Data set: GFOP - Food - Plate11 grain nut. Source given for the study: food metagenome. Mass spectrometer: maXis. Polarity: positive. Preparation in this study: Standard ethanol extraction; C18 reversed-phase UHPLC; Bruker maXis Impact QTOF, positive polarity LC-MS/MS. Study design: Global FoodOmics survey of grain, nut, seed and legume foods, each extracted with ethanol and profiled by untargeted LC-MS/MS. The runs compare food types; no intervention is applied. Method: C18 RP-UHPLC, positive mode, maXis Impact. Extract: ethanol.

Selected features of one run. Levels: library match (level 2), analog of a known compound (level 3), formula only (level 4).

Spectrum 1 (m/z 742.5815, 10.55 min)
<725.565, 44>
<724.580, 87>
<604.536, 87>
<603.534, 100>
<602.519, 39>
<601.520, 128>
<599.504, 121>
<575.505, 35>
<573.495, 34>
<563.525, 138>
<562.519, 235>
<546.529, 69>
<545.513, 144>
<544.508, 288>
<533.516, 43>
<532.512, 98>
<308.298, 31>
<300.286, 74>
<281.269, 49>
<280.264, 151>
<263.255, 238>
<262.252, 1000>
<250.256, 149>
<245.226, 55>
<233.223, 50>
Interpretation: C42H80NO9+; most likely C42H79NO9 as [M+H]+. No structure assigned. Class: Sphingolipids. Estimated probability 0.97.
Peak assignments: 603.534 = C39H71O4+ | 601.520 = C39H69O4+ | 599.504 = C39H67O4+ | 562.519 = C36H68NO3+ | 544.508 = C36H66NO2+ | 280.264 = C18H34NO+ | 262.252 = C18H32N+ | 245.226 = C18H29+

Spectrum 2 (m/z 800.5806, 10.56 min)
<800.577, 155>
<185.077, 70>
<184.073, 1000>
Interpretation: C44H83NO9P+; most likely C44H82NO9P as [M+H]+. No structure assigned. Estimated probability 0.91.
Peak assignments: 800.577 = C44H83NO9P+ precursor | 184.073 = C5H15NO4P+

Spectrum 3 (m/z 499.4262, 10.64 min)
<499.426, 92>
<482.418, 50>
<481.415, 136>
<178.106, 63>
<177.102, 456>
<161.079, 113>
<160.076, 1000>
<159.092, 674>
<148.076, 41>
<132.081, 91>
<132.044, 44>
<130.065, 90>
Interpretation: [M+H]+ of N-behenoyl-5-hydroxytryptamide (C32H54N2O2); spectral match. c12cc(O)ccc1[nH]cc2CCNC(=O)CCCCCCCCCCCCCCCCCCCCC The spectrum does not place double bonds or branches.
Peak assignments: 499.426 = C32H55N2O2+ precursor | 481.415 = C32H53N2O+ (H2O lost) | 177.102 = C10H13N2O+ | 160.076 = C10H10NO+ | 159.092 = C10H11N2+ | 148.076 = C9H10NO+ | 132.081 = C9H10N+ | 132.044 = C8H6NO+ | 130.065 = C9H8N+

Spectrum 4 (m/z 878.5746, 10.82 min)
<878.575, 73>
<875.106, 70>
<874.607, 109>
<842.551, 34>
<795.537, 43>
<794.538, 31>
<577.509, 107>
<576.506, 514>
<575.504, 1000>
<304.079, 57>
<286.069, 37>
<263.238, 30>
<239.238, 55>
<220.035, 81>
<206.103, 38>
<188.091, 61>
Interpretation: Composition C45H85NO13P+; not identified further. Class: Glycerophospholipids. Estimated probability 1.00.
Peak assignments: 878.575 = C45H85NO13P+ precursor | 795.537 = C41H80O12P+ (C4H5NO lost) | 575.504 = C37H67O4+ | 304.079 = C8H19NO9P+ | 188.091 = C8H14NO4+

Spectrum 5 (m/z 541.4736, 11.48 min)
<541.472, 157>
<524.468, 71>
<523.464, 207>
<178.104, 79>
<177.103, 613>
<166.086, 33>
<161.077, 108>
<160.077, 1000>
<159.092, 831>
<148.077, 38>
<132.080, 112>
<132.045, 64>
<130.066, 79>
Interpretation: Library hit: CCCCCCCCCCCCCCCCCCCCCCCCC(=O)NCCc1c[nH]c2ccc(O)cc12; C35H60N2O2; [M+H]+. The spectrum does not place double bonds or branches.
Peak assignments: 541.472 = C35H61N2O2+ precursor | 523.464 = C35H59N2O+ (H2O lost) | 177.103 = C10H13N2O+ | 160.077 = C10H10NO+ | 159.092 = C10H11N2+ | 132.080 = C9H10N+ | 132.045 = C8H6NO+

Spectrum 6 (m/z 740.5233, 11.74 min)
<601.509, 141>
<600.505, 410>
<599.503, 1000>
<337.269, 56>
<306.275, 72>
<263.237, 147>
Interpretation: Lipid: PE 36:4 (C41H74NO8P, [M+H]+).
Peak assignments: 599.503 = C39H67O4+ | 263.237 = C18H31O+

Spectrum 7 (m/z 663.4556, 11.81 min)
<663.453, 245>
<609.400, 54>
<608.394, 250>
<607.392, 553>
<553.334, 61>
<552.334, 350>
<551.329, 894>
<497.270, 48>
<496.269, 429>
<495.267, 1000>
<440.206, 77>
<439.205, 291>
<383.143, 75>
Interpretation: C42H63O4P, seen as [M+H]+. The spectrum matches Tris(2,4-di-tert-butylphenyl)phosphate, CC(C)(C)c1ccc(OP(=O)(Oc2ccc(C(C)(C)C)cc2C(C)(C)C)Oc2ccc(C(C)(C)C)cc2C(C)(C)C)c(C(C)(C)C)c1 (MSI level 2).
Peak assignments: 663.453 = C42H64O4P+ precursor | 607.392 = C38H56O4P+ (C4H8 lost) | 551.329 = C34H48O4P+ | 495.267 = C30H40O4P+ | 439.205 = C26H32O4P+

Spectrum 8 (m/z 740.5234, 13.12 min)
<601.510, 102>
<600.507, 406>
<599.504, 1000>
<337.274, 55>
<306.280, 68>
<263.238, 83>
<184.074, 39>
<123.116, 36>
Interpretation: Fragments are those of a phosphatidylethanolamine. Mass fits PE 36:4, C41H74NO8P, as [M+H]+.
Peak assignments: 599.504 = C39H67O4+ | 337.274 = C21H37O3+ | 306.280 = C20H36NO+
